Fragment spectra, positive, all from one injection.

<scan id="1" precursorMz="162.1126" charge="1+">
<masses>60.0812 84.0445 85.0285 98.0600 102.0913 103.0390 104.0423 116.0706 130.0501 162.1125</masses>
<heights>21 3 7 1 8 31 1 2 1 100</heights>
<assignment>"C3H10N+ (C4H6O3 lost)" "C4H6NO+ (C3H10O2 lost)" "C4H5O2+ (C3H11NO lost)" "" "C5H12NO+ (C2H4O2 lost)" "C4H7O3+ (C3H9N lost)" "" "C5H10NO2+ (C2H6O lost)" "" "C7H16NO3+ (precursor)"</assignment>
</scan>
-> Ion formula C7H16NO3+; adduct and structure open. Observed at 0.3 min.

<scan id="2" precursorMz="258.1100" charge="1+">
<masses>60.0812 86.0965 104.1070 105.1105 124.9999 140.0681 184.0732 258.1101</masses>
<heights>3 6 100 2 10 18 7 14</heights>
<assignment>"C3H10N+ (C5H11O6P lost)" "C5H12N+ (C3H9O6P lost)" "C5H14NO+ (C3H7O5P lost)" "" "C2H6O4P+ (C6H15NO2 lost)" "" "C5H15NO4P+ (C3H6O2 lost)" "C8H21NO6P+ (precursor)"</assignment>
</scan>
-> Glycero-3-phosphocholine, C8H21NO6P, [M]+, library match (level 2). SMILES C(C[N+](C)(C)C)OP(=O)(O)OCC(O)CO No standard was run, so an isomer is possible. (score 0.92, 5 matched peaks). Observed at 0.3 min.

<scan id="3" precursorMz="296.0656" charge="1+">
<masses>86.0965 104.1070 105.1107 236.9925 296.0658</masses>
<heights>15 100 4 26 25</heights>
<assignment>"C5H12N+" "C5H14NO+ choline" "" "C5H11KO6P+ (piece *CCOP(=O)([O-])OCC(O)CO)" "C8H20KNO6P+ (precursor)"</assignment>
</scan>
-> C8H20NO6P, seen as [M+K]+; assigned to Glycero-3-phosphocholine, C[N+](C)(C)CCOP(=O)([O-])OCC(O)CO. Observed at 0.3 min.
Ranked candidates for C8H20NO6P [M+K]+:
Glycero-3-phosphocholine, C[N+](C)(C)CCOP(=O)([O-])OCC(O)CO 0.95
not listed 0.05

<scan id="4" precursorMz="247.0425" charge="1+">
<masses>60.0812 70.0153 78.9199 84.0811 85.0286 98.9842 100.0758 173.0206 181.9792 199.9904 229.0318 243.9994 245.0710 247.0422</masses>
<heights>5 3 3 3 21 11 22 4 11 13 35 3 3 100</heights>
<assignment>"" "" "" "" "C4H5O2+ (C3H7NaO6 lost)" "" "" "" "" "" "C7H10NaO7+ (H2O lost)" "" "" "C7H12NaO8+ (precursor)"</assignment>
</scan>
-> Ion formula C7H12NaO8+; adduct and structure open. Observed at 0.3 min.
Ranked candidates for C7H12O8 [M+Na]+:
2,3-dihydroxy-3-(3,4,5-trihydroxyoxolan-2-yl)propanoic acid, O=C(O)C(O)C(O)C1OC(O)C(O)C1O 0.09
O=C(O)OCC1OC(O)C(O)C(O)C1O 0.04
2,3,4,5,6-pentahydroxy-7-oxoheptanoic acid, O=CC(O)C(O)C(O)C(O)C(O)C(=O)O 0.03
not listed 0.84

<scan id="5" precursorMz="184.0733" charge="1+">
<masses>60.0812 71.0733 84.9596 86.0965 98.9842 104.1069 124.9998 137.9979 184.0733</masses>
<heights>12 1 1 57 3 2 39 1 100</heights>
<assignment>"C3H10N+ protonated trimethylamine" "" "" "C5H12N+ (H3PO4 lost)" "H4O4P+ (C5H11N lost)" "C5H14NO+ choline" "C2H6O4P+ (C3H9N lost)" "" "C5H15NO4P+ (precursor)"</assignment>
</scan>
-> Neutral formula C5H14NO4P ([M+H]+); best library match Phosphocholine, SMILES C[N+](C)(C)CCOP(=O)([O-])O. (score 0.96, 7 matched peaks). Observed at 0.3 min.

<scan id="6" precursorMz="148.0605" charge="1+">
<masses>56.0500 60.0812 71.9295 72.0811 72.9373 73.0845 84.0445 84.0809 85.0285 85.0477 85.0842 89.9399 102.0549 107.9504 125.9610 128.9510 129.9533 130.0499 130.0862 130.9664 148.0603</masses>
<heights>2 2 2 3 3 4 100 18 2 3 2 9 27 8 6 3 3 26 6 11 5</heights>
<assignment>"" "" "" "" "" "" "C4H6NO+ (CH2O2 + H2O lost)" "" "" "" "" "" "C4H8NO2+ (CH2O2 lost)" "" "" "" "" "C5H8NO3+ (H2O lost)" "" "" "C5H10NO4+ (precursor)"</assignment>
</scan>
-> C5H9NO4, seen as [M+H]+; assigned to glutamic acid, NC(CCC(=O)O)C(=O)O. Observed at 0.3 min.
Ranked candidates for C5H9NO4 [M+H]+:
glutamic acid, NC(CCC(=O)O)C(=O)O 0.91
not listed 0.09

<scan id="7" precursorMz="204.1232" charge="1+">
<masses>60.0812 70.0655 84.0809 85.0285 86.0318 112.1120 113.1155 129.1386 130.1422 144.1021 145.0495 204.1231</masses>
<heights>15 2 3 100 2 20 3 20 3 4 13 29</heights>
<assignment>"C3H10N+ (C6H8O4 lost)" "" "" "C4H5O2+ (C5H13NO2 lost)" "" "" "" "" "" "C7H14NO2+ (C2H4O2 lost)" "C6H9O4+ (C3H9N lost)" "C9H18NO4+ (precursor)"</assignment>
</scan>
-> Level 3: C9H18NO4 | [M]+ | Acetylcarnitine or isomer | C[N+](C)(C)CC(CC(=O)O)OC(C)=O. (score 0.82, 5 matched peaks). Observed at 0.3 min.

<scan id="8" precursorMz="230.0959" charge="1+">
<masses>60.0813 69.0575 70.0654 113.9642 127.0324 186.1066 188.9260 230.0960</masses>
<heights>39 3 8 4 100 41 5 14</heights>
<assignment>"C3H10N+ (C6H6N2O2S lost)" "" "C4H8N+ (C5H8N2O2S lost)" "C3NO2S+ (C6H16N2 lost)" "C5H7N2S+ (C4H9NO2 lost)" "C8H16N3S+ (CO2 lost)" "" "C9H16N3O2S+ (precursor)"</assignment>
</scan>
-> Ion formula C9H16N3O2S+; adduct and structure open. Likely class: Carboxylic acids and derivatives. Observed at 0.3 min.

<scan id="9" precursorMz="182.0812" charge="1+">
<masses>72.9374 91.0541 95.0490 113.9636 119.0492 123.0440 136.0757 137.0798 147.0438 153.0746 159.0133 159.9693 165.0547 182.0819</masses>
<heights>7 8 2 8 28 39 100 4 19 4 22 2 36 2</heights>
<assignment>"" "C7H7+ (C2H5NO3 lost)" "C6H7O+ (C3H5NO2 lost)" "" "C8H7O+ (CH5NO2 lost)" "C7H7O2+ (C2H5NO lost)" "C8H10NO+ (CH2O2 lost)" "" "C9H7O2+ (H2O + NH3 lost)" "" "" "" "C9H9O3+ (NH3 lost)" "C9H12NO3+ (precursor)"</assignment>
</scan>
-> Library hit: Tyrosine; C9H11NO3; [M+H]+; NC(Cc1ccc(O)cc1)C(=O)O. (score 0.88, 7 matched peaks). Observed at 0.3 min.

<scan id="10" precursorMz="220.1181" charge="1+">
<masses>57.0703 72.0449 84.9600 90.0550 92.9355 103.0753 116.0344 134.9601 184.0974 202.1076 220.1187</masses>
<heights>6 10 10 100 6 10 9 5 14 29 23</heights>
<assignment>"" "C3H6NO+ (C6H12O4 lost)" "" "C3H8NO2+ (C6H10O3 lost)" "" "C5H11O2+ (piece *C(O)C(C)(C)CO)" "C4H6NO3+ (piece *C(=O)NCCC(=O)O)" "" "C9H14NO3+ (2 H2O lost)" "C9H16NO4+ (H2O lost)" "C9H18NO5+ (precursor)"</assignment>
</scan>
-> Neutral formula C9H17NO5 ([M+H]+); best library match pantothenic acid, SMILES CC(C)(CO)C(O)C(=O)NCCC(=O)O. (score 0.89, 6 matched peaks). Observed at 0.5 min.

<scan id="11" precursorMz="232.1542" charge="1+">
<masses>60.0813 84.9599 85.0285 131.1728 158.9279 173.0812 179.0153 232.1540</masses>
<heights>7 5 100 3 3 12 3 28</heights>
<assignment>"C3H10N+ (C8H12O4 lost)" "" "C4H5O2+ (C7H17NO2 lost)" "" "" "C8H13O4+ (C3H9N lost)" "" "C11H22NO4+ (precursor)"</assignment>
</scan>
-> [M+H]+ of CAR 4:0, C11H21NO4 (rule-based lipid annotation). Observed at 0.6 min.

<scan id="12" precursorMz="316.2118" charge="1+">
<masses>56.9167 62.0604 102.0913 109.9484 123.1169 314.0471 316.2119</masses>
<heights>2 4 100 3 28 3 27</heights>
<assignment>"" "" "C5H12NO+" "" "C9H15+ (C7H15NO5 lost)" "" "C16H30NO5+ (precursor)"</assignment>
</scan>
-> Ion C16H30NO5+, likely [M+H]+ of C16H29NO5; structure open. Likely class: Fatty Acyls. Observed at 2.0 min.
Ranked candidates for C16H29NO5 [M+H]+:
COC(=O)CCC(=O)OCCN1C(C)(C)CC(O)CC1(C)C 0.10
CC1(C)CC(OC(=O)CCCC(=O)O)CC(C)(C)N1CCO (in silico) 0.04
COC(=O)CCC(=O)OC1CC(C)(C)N(CCO)C(C)(C)C1 (in silico) 0.04
not listed 0.82

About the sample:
Organism: Mus musculus
Instrument: Q Exactive
Study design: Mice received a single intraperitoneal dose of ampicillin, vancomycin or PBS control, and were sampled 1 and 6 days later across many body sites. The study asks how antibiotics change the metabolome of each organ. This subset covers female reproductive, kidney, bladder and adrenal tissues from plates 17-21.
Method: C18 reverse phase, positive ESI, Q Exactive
Sex: female
Extract: methanol-water (1:1)
Dataset: ABX 3D Mouse Plates 17-21
